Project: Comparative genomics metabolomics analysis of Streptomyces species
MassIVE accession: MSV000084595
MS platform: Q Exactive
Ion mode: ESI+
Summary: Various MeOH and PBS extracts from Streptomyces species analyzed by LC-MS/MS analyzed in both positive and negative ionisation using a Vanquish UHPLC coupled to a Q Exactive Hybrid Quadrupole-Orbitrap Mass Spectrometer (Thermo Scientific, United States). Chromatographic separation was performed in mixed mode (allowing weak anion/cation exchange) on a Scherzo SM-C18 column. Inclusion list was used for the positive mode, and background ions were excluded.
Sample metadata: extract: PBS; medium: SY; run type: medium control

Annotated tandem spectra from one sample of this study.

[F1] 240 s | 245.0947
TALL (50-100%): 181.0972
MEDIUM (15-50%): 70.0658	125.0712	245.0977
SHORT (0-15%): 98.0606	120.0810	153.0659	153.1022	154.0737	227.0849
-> Ion C10H17N2O3S+, likely [M+H]+ of C10H16N2O3S; structure open. (p = 0.94).
Chance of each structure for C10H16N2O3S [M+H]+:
Cyclo(L-Pro-OMet), C[S+]([O-])CCC1NC(=O)C2CCCN2C1=O 49%
not listed 51%
Peak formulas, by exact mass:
245.0977: precursor
227.0849: C10H15N2O2S+ (H2O lost)
181.0972: C9H13N2O2+ (CH4OS lost)
153.1022: C8H13N2O+ (C2H4O2S lost)
153.0659: C7H9N2O2+ (C3H8OS lost)
125.0712: C6H9N2O+ (C4H8O2S lost)
120.0810: C8H10N+ (C2H7NO3S lost)
70.0658: C4H8N+ (C6H9NO3S lost)

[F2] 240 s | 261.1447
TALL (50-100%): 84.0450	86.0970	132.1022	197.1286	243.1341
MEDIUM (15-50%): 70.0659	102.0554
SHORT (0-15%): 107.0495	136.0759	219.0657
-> Ion C11H21N2O5+, likely [M+H]+ of C11H20N2O5; structure open. Class: Carboxylic acids and derivatives. (p = 0.95).
Chance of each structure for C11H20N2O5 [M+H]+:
glutamylisoleucine, CCC(C)C(NC(=O)C(N)CCC(=O)O)C(=O)O 43%
Glu-Leu, CC(C)CC(NC(=O)C(N)CCC(=O)O)C(=O)O 3%
gamma-Glu-Ile, CCC(C)C(NC(=O)CCC(N)C(=O)O)C(=O)O 3%
not listed 51%
Peak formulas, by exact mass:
243.1341: C11H19N2O4+ (H2O lost)
197.1286: C10H17N2O2+ (CH2O2 + H2O lost)
136.0759: C8H10NO+ (C3H11NO4 lost)
132.1022: C6H14NO2+ (C5H7NO3 lost)
107.0495: C7H7O+ (C4H14N2O4 lost)
102.0554: C4H8NO2+ (C7H13NO3 lost)
86.0970: C5H12N+ (C6H9NO5 lost)
84.0450: C4H6NO+ (C7H15NO4 lost)
70.0659: C4H8N+ (C7H13NO5 lost)

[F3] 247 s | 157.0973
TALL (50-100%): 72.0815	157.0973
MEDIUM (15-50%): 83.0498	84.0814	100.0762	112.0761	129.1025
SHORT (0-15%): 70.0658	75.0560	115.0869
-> Composition C7H13N2O2+; not identified further. Class: Carboxylic acids and derivatives. (p = 1.00).
Peak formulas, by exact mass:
157.0973: precursor
129.1025: C6H13N2O+ (CO lost)
115.0869: C5H11N2O+ (C2H2O lost)
112.0761: C6H10NO+ (CH3NO lost)
100.0762: C5H10NO+ (C2H3NO lost)
84.0814: C5H10N+ (C2H3NO2 lost)
83.0498: C5H7O+ (C2H6N2O lost)
75.0560: C2H7N2O+ (C5H6O lost)
72.0815: C4H10N+ (C3H3NO2 lost)
70.0658: C4H8N+ (C3H5NO2 lost)

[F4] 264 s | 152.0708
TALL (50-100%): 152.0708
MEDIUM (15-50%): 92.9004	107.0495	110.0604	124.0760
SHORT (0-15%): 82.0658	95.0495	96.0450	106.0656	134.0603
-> Composition C8H10NO2+; not identified further. (p = 1.00).
Peak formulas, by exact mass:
152.0708: precursor
134.0603: C8H8NO+ (H2O lost)
124.0760: C7H10NO+ (CO lost)
110.0604: C6H8NO+ (C2H2O lost)
107.0495: C7H7O+ (CH3NO lost)
106.0656: C7H8N+ (CH2O2 lost)
96.0450: C5H6NO+ (C3H4O lost)
95.0495: C6H7O+ (C2H3NO lost)
82.0658: C5H8N+ (C3H2O2 lost)

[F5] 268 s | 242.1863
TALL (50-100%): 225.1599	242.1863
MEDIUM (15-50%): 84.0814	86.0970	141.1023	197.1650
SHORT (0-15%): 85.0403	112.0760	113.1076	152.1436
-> Ion C12H24N3O2+, likely [M+H]+ of C12H23N3O2; structure open. (p = 0.73).
Chance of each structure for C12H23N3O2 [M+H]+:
3-(4-aminobutyl)-6-(2-methylpropyl)piperazine-2,5-dione, CC(C)CC1NC(=O)C(CCCCN)NC1=O 40%
3-(4-aminobutyl)-6-[(2S)-butan-2-yl]piperazine-2,5-dione, CCC(C)C1NC(=O)C(CCCCN)NC1=O (in silico) 10%
not listed 50%
Peak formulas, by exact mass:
242.1863: precursor
225.1599: C12H21N2O2+ (NH3 lost)
197.1650: C11H21N2O+ (CH3NO lost)
152.1436: C10H18N+ (C2H6N2O2 lost)
141.1023: C7H13N2O+ (C5H11NO lost)
113.1076: C6H13N2+ (C6H11NO2 lost)
112.0760: C6H10NO+ (C6H14N2O lost)
86.0970: C5H12N+ (C7H12N2O2 lost)
85.0403: C3H5N2O+ (C9H19NO lost)
84.0814: C5H10N+ (C7H14N2O2 lost)

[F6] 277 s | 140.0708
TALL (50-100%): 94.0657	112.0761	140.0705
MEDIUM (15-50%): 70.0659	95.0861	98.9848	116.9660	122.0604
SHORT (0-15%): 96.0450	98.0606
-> Composition C7H10NO2+; not identified further. (p = 0.97).
Peak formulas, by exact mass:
140.0705: precursor
122.0604: C7H8NO+ (H2O lost)
112.0761: C6H10NO+ (CO lost)
98.0606: C5H8NO+ (C2H2O lost)
96.0450: C5H6NO+ (C2H4O lost)
94.0657: C6H8N+ (CH2O2 lost)
70.0659: C4H8N+ (C3H2O2 lost)

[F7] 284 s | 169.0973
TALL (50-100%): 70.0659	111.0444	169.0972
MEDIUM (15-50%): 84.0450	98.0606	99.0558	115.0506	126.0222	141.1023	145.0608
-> Composition C8H13N2O2+; not identified further. (p = 0.96).
Peak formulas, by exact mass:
169.0972: precursor
141.1023: C7H13N2O+ (CO lost)
115.0506: C4H7N2O2+ (C4H6 lost)
111.0444: C6H7O2+ (C2H6N2 lost)
99.0558: C4H7N2O+ (C4H6O lost)
98.0606: C5H8NO+ (C3H5NO lost)
84.0450: C4H6NO+ (C4H7NO lost)
70.0659: C4H8N+ (C4H5NO2 lost)

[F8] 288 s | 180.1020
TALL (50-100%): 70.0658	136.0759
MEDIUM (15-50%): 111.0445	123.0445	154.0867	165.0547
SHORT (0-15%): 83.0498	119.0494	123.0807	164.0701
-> Composition C10H14NO2+; not identified further. (p = 0.95).
Peak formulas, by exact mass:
164.0701: C9H10NO2+ (CH4 lost)
154.0867: C8H12NO2+ (C2H2 lost)
136.0759: C8H10NO+ (C2H4O lost)
123.0807: C8H11O+ (C2H3NO lost)
123.0445: C7H7O2+ (C3H7N lost)
119.0494: C8H7O+ (C2H7NO lost)
111.0445: C6H7O2+ (C4H7N lost)
83.0498: C5H7O+ (C5H7NO lost)
70.0658: C4H8N+ (C6H6O2 lost)

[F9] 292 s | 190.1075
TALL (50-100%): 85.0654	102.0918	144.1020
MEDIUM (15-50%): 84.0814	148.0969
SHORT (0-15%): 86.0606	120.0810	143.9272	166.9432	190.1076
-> Composition C8H16NO4+; not identified further. (p = 1.00).
Peak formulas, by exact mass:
190.1076: precursor
148.0969: C6H14NO3+ (C2H2O lost)
144.1020: C7H14NO2+ (CH2O2 lost)
102.0918: C5H12NO+ (C3H4O3 lost)
85.0654: C5H9O+ (C3H7NO3 lost)
84.0814: C5H10N+ (C3H6O4 lost)

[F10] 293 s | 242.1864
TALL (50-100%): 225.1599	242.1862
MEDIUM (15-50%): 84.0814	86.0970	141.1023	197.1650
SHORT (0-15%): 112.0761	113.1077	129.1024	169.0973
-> Ion C12H24N3O2+, likely [M+H]+ of C12H23N3O2; structure open. (p = 0.74).
Chance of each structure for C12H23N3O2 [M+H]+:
3-(4-aminobutyl)-6-(2-methylpropyl)piperazine-2,5-dione, CC(C)CC1NC(=O)C(CCCCN)NC1=O 40%
3-(4-aminobutyl)-6-[(2S)-butan-2-yl]piperazine-2,5-dione, CCC(C)C1NC(=O)C(CCCCN)NC1=O (in silico) 10%
not listed 50%
Peak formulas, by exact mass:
242.1862: precursor
225.1599: C12H21N2O2+ (NH3 lost)
197.1650: C11H21N2O+ (CH3NO lost)
169.0973: C8H13N2O2+ (C4H11N lost)
141.1023: C7H13N2O+ (C5H11NO lost)
129.1024: C6H13N2O+ (C6H11NO lost)
113.1077: C6H13N2+ (C6H11NO2 lost)
112.0761: C6H10NO+ (C6H14N2O lost)
86.0970: C5H12N+ (C7H12N2O2 lost)
84.0814: C5H10N+ (C7H14N2O2 lost)

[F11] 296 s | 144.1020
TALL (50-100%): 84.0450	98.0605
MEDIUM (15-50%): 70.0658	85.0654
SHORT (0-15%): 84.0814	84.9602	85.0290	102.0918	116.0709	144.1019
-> Composition C7H14NO2+; not identified further. (p = 1.00).
Peak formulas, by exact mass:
144.1019: precursor
116.0709: C5H10NO2+ (C2H4 lost)
102.0918: C5H12NO+ (C2H2O lost)
98.0605: C5H8NO+ (C2H6O lost)
85.0654: C5H9O+ (C2H5NO lost)
85.0290: C4H5O2+ (C3H9N lost)
84.0814: C5H10N+ (C2H4O2 lost)
84.0450: C4H6NO+ (C3H8O lost)
70.0658: C4H8N+ (C3H6O2 lost)

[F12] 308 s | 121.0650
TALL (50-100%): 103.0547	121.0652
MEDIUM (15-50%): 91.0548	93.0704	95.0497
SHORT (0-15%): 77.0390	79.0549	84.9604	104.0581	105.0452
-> Composition C8H9O+; not identified further. (p = 1.00).
Peak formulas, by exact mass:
121.0652: precursor
103.0547: C8H7+ (H2O lost)
95.0497: C6H7O+ (C2H2 lost)
93.0704: C7H9+ (CO lost)
91.0548: C7H7+ (CH2O lost)
79.0549: C6H7+ (C2H2O lost)
